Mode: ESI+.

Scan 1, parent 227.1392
[55.0541,51],[68.0493,333] <C4H6N+>,[69.0695,59] <C5H9+>,[70.0649,103] <C4H8N+>,[72.0442,53] <C3H6NO+>,[86.0598,480] <C4H8NO+>,[86.0962,1000] <C5H12N+>,[114.0549,216] <C5H8NO2+>,[114.0915,46] <C6H12NO+>,[136.1124,47] <C9H14N+ (loss of C2H5NO3)>,[152.9865,56],[153.1387,86] <C9H17N2+ (loss of C2H2O3)>,[181.1344,51],[227.1394,82] <C11H19N2O3+ precursor>
Assignment: Tentative: cyclo(L-Leu-L-4-Hyp) (C11H18N2O3, [M+H]+), CC(C)CC1NC(=O)C2CC(O)CN2C1=O, or a close isomer. Belongs to Organic acids and derivatives > Carboxylic acids and derivatives. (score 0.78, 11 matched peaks). RT 3.2 min.

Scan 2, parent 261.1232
[68.0492,170] <C4H6N+>,[70.0649,357] <C4H8N+>,[84.0442,42] <C4H6NO+>,[86.0599,295] <C4H8NO+>,[86.0962,77] <C5H12N+>,[98.0598,73] <C5H8NO+>,[107.0490,130] <C7H7O+>,[114.0549,125] <C5H8NO2+>,[120.0807,1000] <C8H10N+>,[136.0757,240] <C8H10NO+>,[155.0811,42] <C7H11N2O2+>,[261.1245,53] <C14H17N2O3+ precursor>
Assignment: C14H17N2O3+; most likely C14H16N2O3 as [M+H]+. No structure assigned. Class: Carboxylic acids and derivatives. Estimated probability 0.94. RT 3.3 min.
Ranked candidates for C14H16N2O3 [M+H]+: cyclo(Phe-4-Hyp), O=C1C(Cc2ccccc2)N=C(O)C2CC(O)CN12, p=0.30; cyclo(tyrosyl-prolyl), O=C1NC(Cc2ccc(O)cc2)C(=O)N2CCCC12, p=0.27; cyclo(-L-Phe-D-6-Hyp), O=C1C(Cc2ccccc2)N=C(O)C2(O)CCCN12, p=0.09; O=C1NC(Cc2ccccc2)C(=O)N2CCC(O)C12, p=0.03; other, p=0.31

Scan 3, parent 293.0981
[68.0486,41] <C4H6N+>,[72.0442,62] <C3H6NO+>,[100.0392,1000] <C4H6NO2+>,[114.0550,348] <C5H8NO2+>,[132.0655,52] <C5H10NO3+>,[142.0500,245] <C6H8NO3+>,[143.9395,45],[147.1593,47],[160.0605,811] <C6H10NO4+>,[247.1066,48]
Assignment: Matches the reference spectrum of EDDS. Formula C10H16N2O8, ion [M+H]+, structure O=C(O)CC(NCCNC(CC(=O)O)C(=O)O)C(=O)O. (Organic acids and derivatives / Carboxylic acids and derivatives). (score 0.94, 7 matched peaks). RT 3.3 min.

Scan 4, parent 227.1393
[55.0541,70],[68.0492,420] <C4H6N+>,[69.0696,71] <C5H9+>,[70.0649,123] <C4H8N+>,[72.0441,48] <C3H6NO+>,[81.0693,41] <C6H9+>,[86.0598,623] <C4H8NO+>,[86.0962,1000] <C5H12N+>,[100.1118,74],[114.0548,201] <C5H8NO2+>,[114.0912,62] <C6H12NO+>,[136.1114,59] <C9H14N+ (loss of C2H5NO3)>,[153.1381,73] <C9H17N2+ (loss of C2H2O3)>,[227.1396,126] <C11H19N2O3+ precursor>
Assignment: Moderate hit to cyclo(L-Leu-L-4-Hyp), O=C1C(CC(C)C)NC(=O)C2CC(O)CN12; C11H18N2O3 as [M+H]+. The formula is firmer than the structure. Compound class: Organic acids and derivatives > Carboxylic acids and derivatives. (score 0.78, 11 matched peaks). RT 3.4 min.

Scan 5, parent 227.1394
[68.0493,249] <C4H6N+>,[69.0697,58],[70.0650,115],[86.0600,453] <C4H8NO+>,[86.0963,1000] <C5H12N+>,[100.1120,46],[114.0549,155] <C5H8NO2+>,[227.1395,93] <C11H19N2O3+ precursor>
Assignment: [M+H]+ of C11H18N2O3. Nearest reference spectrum cyclo(L-Leu-L-4-Hyp), CC(C)CC1NC(=O)C2CC(O)CN2C1=O; the fit is partial, so an isomer is as likely. Compound class: Organic acids and derivatives / Carboxylic acids and derivatives. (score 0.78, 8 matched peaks). RT 3.4 min.

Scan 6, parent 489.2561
[70.0649,62] <C4H8N+>,[84.0445,56] <C4H6NO+>,[86.0962,1000] <C5H12N+>,[102.0549,100] <C4H8NO2+>,[132.1018,214] <C6H14NO2+>,[183.1129,73] <C9H15N2O2+>,[197.1284,106] <C10H17N2O2+>,[201.1233,154] <C9H17N2O3+>,[213.1235,96] <C10H17N2O3+>,[215.1394,700] <C10H19N2O3+>,[227.0670,53] <C9H11N2O5+>,[229.1188,129] <C10H17N2O4+>,[243.1344,425] <C11H19N2O4+>,[247.1290,370] <C10H19N2O5+>,[358.1618,133]
Assignment: C21H37N4O9+; most likely C21H36N4O9 as [M+H]+. No structure assigned. Estimated probability 0.98. RT 3.5 min.

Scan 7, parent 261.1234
[68.0493,144] <C4H6N+>,[70.0650,364] <C4H8N+>,[84.0442,357] <C4H6NO+>,[86.0599,278] <C4H8NO+>,[86.0963,636] <C5H12N+>,[98.0599,90] <C5H8NO+>,[107.0491,115] <C7H7O+>,[114.0551,138] <C5H8NO2+>,[120.0807,1000] <C8H10N+>,[130.0502,56] <C5H8NO3+>,[132.1019,102],[136.0758,243] <C8H10NO+>,[155.0819,41] <C7H11N2O2+>,[261.1269,51]
Assignment: Ion formula C14H17N2O3+; adduct and structure open. Class: Carboxylic acids and derivatives. Estimated probability 1.00. RT 3.5 min.

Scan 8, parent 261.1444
[68.0494,201] <C4H6N+>,[70.0650,409] <C4H8N+>,[84.0444,313] <C4H6NO+>,[86.0600,326] <C4H8NO+>,[86.0963,484] <C5H12N+>,[91.0544,46] <C7H7+>,[98.0601,116] <C5H8NO+>,[107.0492,193] <C7H7O+>,[114.0551,156] <C5H8NO2+>,[120.0809,1000] <C8H10N+>,[132.1021,95] <C6H14NO2+>,[136.0761,271] <C8H10NO+>,[155.0819,57] <C7H11N2O2+>,[165.8164,43],[197.1283,54] <C10H17N2O2+ (loss of CH2O2 + H2O)>
Assignment: Ion formula C11H21N2O5+; adduct and structure open. Class: Carboxylic acids and derivatives. Estimated probability 1.00. RT 3.5 min.

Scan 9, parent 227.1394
[55.0541,61],[68.0493,343] <C4H6N+>,[69.0698,69],[70.0650,122],[86.0598,602] <C4H8NO+>,[86.0962,1000] <C5H12N+>,[100.1120,57],[114.0549,198] <C5H8NO2+>,[136.1116,46] <C9H14N+ (loss of C2H5NO3)>,[152.9861,51],[227.1395,158] <C11H19N2O3+ precursor>
Assignment: Tentative: cyclo(L-Leu-L-4-Hyp) (C11H18N2O3, [M+H]+), CC(C)CC1NC(=O)C2CC(O)CN2C1=O, or a close isomer. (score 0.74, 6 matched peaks). RT 3.6 min.

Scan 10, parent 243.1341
[84.0447,900] <C4H6NO+>,[86.0968,1000] <C5H12N+>,[132.1028,218] <C6H14NO2+>,[197.1299,58]
Assignment: Ion formula C11H19N2O4+; adduct and structure open. Class: Carboxylic acids and derivatives. Estimated probability 1.00. RT 3.6 min.

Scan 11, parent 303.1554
[84.0442,395] <C4H6NO+>,[86.0598,92] <C4H8NO+>,[86.0962,679] <C5H12N+>,[114.0548,44] <C5H8NO2+>,[130.0497,1000] <C5H8NO3+>,[132.1018,157] <C6H14NO2+>,[142.0498,45] <C6H8NO3+>,[152.1068,67] <C9H14NO+>,[198.1124,122] <C10H16NO3+>
Assignment: C13H23N2O6+; most likely C13H22N2O6 as [M+H]+. No structure assigned. Class: Carboxylic acids and derivatives. Estimated probability 1.00. RT 3.7 min.
Ranked candidates for C13H22N2O6 [M+H]+: CC(=O)NC(CCC(=O)NC(CC(C)C)C(=O)O)C(=O)O (in silico), p=0.19; other, p=0.81

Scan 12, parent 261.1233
[68.0493,191] <C4H6N+>,[70.0649,328] <C4H8N+>,[86.0598,308] <C4H8NO+>,[86.0964,97] <C5H12N+>,[91.0545,41] <C7H7+>,[98.0600,73] <C5H8NO+>,[107.0491,181] <C7H7O+>,[114.0549,151] <C5H8NO2+>,[119.0494,43] <C8H7O+>,[120.0807,1000] <C8H10N+>,[136.0756,260] <C8H10NO+>,[170.0684,69],[261.1240,79] <C14H17N2O3+ precursor>
Assignment: Ion formula C14H17N2O3+; adduct and structure open. Class: Carboxylic acids and derivatives. Estimated probability 1.00. RT 3.7 min.

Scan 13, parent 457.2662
[70.0654,747] <C4H8N+>,[72.0810,80] <C4H10N+>,[84.0450,50] <C4H6NO+>,[86.0967,133] <C5H12N+>,[102.0551,44] <C4H8NO2+>,[116.0706,54] <C5H10NO2+>,[183.1134,78] <C9H15N2O2+>,[201.1255,42],[215.1410,1000] <C13H17N3+•>,[229.1205,62],[229.1273,64],[229.1566,562] <C14H19N3+•>
Assignment: Ion formula C21H37N4O7+; adduct and structure open. Class: Polypeptides. Estimated probability 0.99. RT 3.8 min.

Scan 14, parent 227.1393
[55.0545,45],[68.0497,407] <C4H6N+>,[69.0700,44],[70.0653,151],[86.0603,659] <C4H8NO+>,[86.0967,1000] <C5H12N+>,[100.1124,74],[114.0555,214] <C5H8NO2+>,[136.1129,48] <C9H14N+ (loss of C2H5NO3)>,[152.9874,51],[153.1391,70] <C9H17N2+ (loss of C2H2O3)>,[181.1342,58] <C10H17N2O+ (loss of CH2O2)>,[227.1408,129] <C11H19N2O3+ precursor>
Assignment: [M+H]+ of C11H18N2O3. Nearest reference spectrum cyclo(L-Leu-L-4-Hyp), C(C(C)C)C1NC(=O)C2CC(O)CN2C1=O; the fit is partial, so an isomer is as likely. Class: Organic acids and derivatives / Carboxylic acids and derivatives. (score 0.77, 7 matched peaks). RT 3.8 min.

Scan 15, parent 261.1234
[68.0492,139] <C4H6N+>,[70.0649,354] <C4H8N+>,[86.0598,315] <C4H8NO+>,[86.0965,74] <C5H12N+>,[98.0598,113] <C5H8NO+>,[107.0491,143] <C7H7O+>,[114.0550,151] <C5H8NO2+>,[120.0807,1000] <C8H10N+>,[136.0757,307] <C8H10NO+>,[170.0689,61],[170.0965,61] <C12H12N+ (loss of C2H5NO3)>,[261.1239,97] <C14H17N2O3+ precursor>
Assignment: Ion formula C14H17N2O3+; adduct and structure open. Class: Carboxylic acids and derivatives. Estimated probability 1.00. RT 3.8 min.

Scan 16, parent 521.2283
[84.0441,41] <C4H6NO+>,[86.0959,379] <C5H12N+>,[104.0523,230] <C4H10NS+>,[130.0495,46] <C5H8NO3+>,[132.1016,475] <C6H14NO2+>,[198.1116,123] <C10H16NO3+>,[244.1184,154] <C11H18NO5+>,[261.0899,136],[261.1442,1000] <C11H21N2O5+>,[392.1851,325] <C16H30N3O6S+>,[521.2263,49] <C21H37N4O9S+ precursor>
Assignment: C21H37N4O9S+; most likely C21H36N4O9S as [M+H]+. No structure assigned. Class: Carboxylic acids and derivatives. Estimated probability 0.99. RT 3.8 min.

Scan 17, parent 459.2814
[70.0650,65] <C4H8N+>,[86.0962,1000] <C5H12N+>,[89.0601,50] <C4H9O2+>,[187.1078,61] <C8H15N2O3+>,[199.1805,563] <C11H23N2O+>,[227.1757,119] <C12H23N2O2+>,[229.1175,56] <C10H17N2O4+>,[233.1134,135] <C9H17N2O5+>
Assignment: Ion formula C21H39N4O7+; adduct and structure open. Estimated probability 0.93. RT 3.8 min.

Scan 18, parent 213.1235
[55.0544,80] <C4H7+>,[70.0653,1000] <C4H8N+>,[72.0809,138] <C4H10N+>,[81.0701,49] <C6H9+>,[84.0810,486] <C5H10N+>,[86.0967,112] <C5H12N+>,[116.0711,47] <C5H10NO2+ (loss of C5H7NO)>,[126.0917,147] <C7H12NO+ (loss of C3H5NO2)>
Assignment: C10H17N2O3+; most likely C10H16N2O3 as [M+H]+. No structure assigned. Class: Carboxylic acids and derivatives. Estimated probability 0.75. RT 3.9 min.

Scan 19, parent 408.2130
[84.0439,47] <C4H6NO+>,[86.0960,581] <C5H12N+>,[120.0804,1000] <C8H10N+>,[130.0498,59] <C5H8NO3+>,[132.1016,435] <C6H14NO2+>,[165.1020,41] <C9H13N2O+>,[170.1173,54] <C9H16NO2+>,[186.0912,50] <C12H12NO+>,[198.1121,148] <C10H16NO3+>,[244.1181,113] <C11H18NO5+>,[261.1444,450] <C11H21N2O5+>,[277.1186,62] <C14H17N2O4+>,[295.1290,48] <C14H19N2O5+>
Assignment: C20H30N3O6+; most likely C20H29N3O6 as [M+H]+. No structure assigned. Class: Carboxylic acids and derivatives. Estimated probability 1.00. RT 3.9 min.
Ranked candidates for C20H29N3O6 [M+H]+: CC(C)CC(NC(=O)CCC(NC(=O)C(N)Cc1ccccc1)C(=O)O)C(=O)O (in silico), p=0.16; other, p=0.84

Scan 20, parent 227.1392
[55.0541,64],[68.0492,435] <C4H6N+>,[69.0697,50] <C5H9+>,[70.0649,126] <C4H8N+>,[72.0441,60] <C3H6NO+>,[86.0598,606] <C4H8NO+>,[86.0962,1000] <C5H12N+>,[100.1120,60],[114.0549,173] <C5H8NO2+>,[114.0911,68] <C6H12NO+>,[131.9741,199],[153.1387,70] <C9H17N2+ (loss of C2H2O3)>,[181.1332,47] <C10H17N2O+ (loss of CH2O2)>,[227.1396,148] <C11H19N2O3+ precursor>
Assignment: Tentative: cyclo(L-Leu-L-4-Hyp) (C11H18N2O3, [M+H]+), CC(C)CC1NC(=O)C2CC(O)CN2C1=O, or a close isomer. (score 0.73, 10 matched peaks). RT 3.9 min.

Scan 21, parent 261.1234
[68.0492,198] <C4H6N+>,[70.0649,351] <C4H8N+>,[86.0598,441] <C4H8NO+>,[86.0964,45] <C5H12N+>,[91.0542,47] <C7H7+>,[98.0598,109] <C5H8NO+>,[107.0489,147] <C7H7O+>,[114.0550,124] <C5H8NO2+>,[120.0807,1000] <C8H10N+>,[136.0758,253] <C8H10NO+>
Assignment: C14H17N2O3+; most likely C14H16N2O3 as [M+H]+. No structure assigned. Class: Carboxylic acids and derivatives. Estimated probability 0.94. RT 3.9 min.
Ranked candidates for C14H16N2O3 [M+H]+: cyclo(Phe-4-Hyp), O=C1C(Cc2ccccc2)N=C(O)C2CC(O)CN12, p=0.30; cyclo(tyrosyl-prolyl), O=C1NC(Cc2ccc(O)cc2)C(=O)N2CCCC12, p=0.27; cyclo(-L-Phe-D-6-Hyp), O=C1C(Cc2ccccc2)N=C(O)C2(O)CCCN12, p=0.09; O=C1NC(Cc2ccccc2)C(=O)N2CCC(O)C12, p=0.03; other, p=0.31

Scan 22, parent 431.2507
[72.0806,51] <C4H10N+>,[86.0962,1000] <C5H12N+>,[88.0392,43] <C3H6NO2+>,[132.1019,142] <C6H14NO2+>,[157.1334,880] <C8H17N2O+>,[159.0773,53],[185.1293,110],[187.0706,64] <C7H11N2O4+>,[201.1235,168] <C9H17N2O3+>,[212.0928,46],[229.1180,97] <C10H17N2O4+>,[247.1294,306] <C10H19N2O5+>,[300.1553,83] <C13H22N3O5+>
Assignment: C19H35N4O7+; most likely C19H34N4O7 as [M+H]+. No structure assigned. Class: Polypeptides. Estimated probability 0.97. RT 4.0 min.

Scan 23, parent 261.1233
[68.0493,195] <C4H6N+>,[70.0649,331] <C4H8N+>,[86.0598,282] <C4H8NO+>,[86.0964,57] <C5H12N+>,[91.0542,55] <C7H7+>,[98.0597,111] <C5H8NO+>,[107.0489,192] <C7H7O+>,[114.0549,122] <C5H8NO2+>,[120.0806,1000] <C8H10N+>,[136.0757,282] <C8H10NO+>,[149.0235,50] <C8H5O3+>,[155.0814,67] <C7H11N2O2+>,[261.1252,70] <C14H17N2O3+ precursor>
Assignment: Ion formula C14H17N2O3+; adduct and structure open. Class: Carboxylic acids and derivatives. Estimated probability 1.00. RT 4.0 min.

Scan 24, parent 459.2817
[69.0699,46] <C5H9+>,[72.0806,288] <C4H10N+>,[86.0962,1000] <C5H12N+>,[113.0759,50],[132.1023,80] <C6H14NO2+>,[157.1814,47],[185.1650,624] <C10H21N2O+>,[186.2391,53],[187.1075,81] <C8H15N2O3+>,[201.1232,87] <C9H17N2O3+>,[213.1602,205] <C11H21N2O2+>,[215.1390,67] <C10H19N2O3+>,[229.1184,53] <C10H17N2O4+>,[247.1289,222] <C10H19N2O5+>
Assignment: Ion formula C21H39N4O7+; adduct and structure open. Class: Polypeptides. Estimated probability 0.98. RT 4.0 min.

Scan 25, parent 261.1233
[68.0492,211] <C4H6N+>,[70.0649,381] <C4H8N+>,[86.0598,336] <C4H8NO+>,[86.0959,54] <C5H12N+>,[98.0597,132] <C5H8NO+>,[107.0490,176] <C7H7O+>,[114.0548,161] <C5H8NO2+>,[120.0806,1000] <C8H10N+>,[136.0755,267] <C8H10NO+>,[141.0448,42] <C9H5N2+>,[155.0817,51] <C7H11N2O2+>,[170.0691,52],[261.1246,106] <C14H17N2O3+ precursor>
Assignment: Ion formula C14H17N2O3+; adduct and structure open. Class: Carboxylic acids and derivatives. Estimated probability 1.00. RT 4.1 min.

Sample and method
Species: Amycolatopsis japonicum
Mass spectrometer: Orbitrap ID-X
Preparation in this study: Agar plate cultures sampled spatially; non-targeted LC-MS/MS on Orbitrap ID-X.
Sample metadata: setting: agar plate
Data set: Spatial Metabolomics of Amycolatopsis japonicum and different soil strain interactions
